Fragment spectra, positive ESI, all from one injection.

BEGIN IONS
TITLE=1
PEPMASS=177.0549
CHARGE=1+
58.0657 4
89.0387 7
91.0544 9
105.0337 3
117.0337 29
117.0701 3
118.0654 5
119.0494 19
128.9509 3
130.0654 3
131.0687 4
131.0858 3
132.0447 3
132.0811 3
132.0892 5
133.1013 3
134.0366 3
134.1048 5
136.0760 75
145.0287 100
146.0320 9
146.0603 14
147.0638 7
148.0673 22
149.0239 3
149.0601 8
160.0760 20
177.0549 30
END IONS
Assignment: Likely formula C10H8O3 ([M+H]+, ion C10H9O3+). It comes off at 139 s.
Peaks:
  89.0387: C7H5+ (C3H4O3 lost)
  91.0544: C7H7+ (C3H2O3 lost)
  117.0337: C8H5O+ (C2H4O2 lost)
  119.0494: C8H7O+ (C2H2O2 lost)
  145.0287: C9H5O2+ (CH4O lost)
  149.0601: C9H9O2+ (CO lost)
  177.0549: C10H9O3+ (precursor)

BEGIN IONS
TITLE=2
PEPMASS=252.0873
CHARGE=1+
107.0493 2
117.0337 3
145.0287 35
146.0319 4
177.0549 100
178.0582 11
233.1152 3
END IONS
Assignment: The ion is C12H14NO5+. It comes off at 138 s.
Peaks:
  145.0287: C9H5O2+
  177.0549: C10H9O3+ (C2H5NO2 lost)

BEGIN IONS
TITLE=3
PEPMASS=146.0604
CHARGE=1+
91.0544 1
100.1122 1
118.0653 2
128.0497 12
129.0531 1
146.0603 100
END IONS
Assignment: The ion is C9H8NO+. Likely class: Isoquinolines and derivatives. It comes off at 138 s.
Peaks:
  91.0544: C7H7+ (C2HNO lost)
  118.0653: C8H8N+ (CO lost)
  128.0497: C9H6N+ (H2O lost)
  146.0603: C9H8NO+ (precursor)

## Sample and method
Source: Mus musculus
Acquired on: Q Exactive
Study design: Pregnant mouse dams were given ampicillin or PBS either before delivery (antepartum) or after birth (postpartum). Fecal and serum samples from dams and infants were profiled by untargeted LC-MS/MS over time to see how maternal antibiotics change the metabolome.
Material: feces
Method: C18 positive mode DDA Q Exactive
Study: Maternal Infant Mouse Antibiotics
Repository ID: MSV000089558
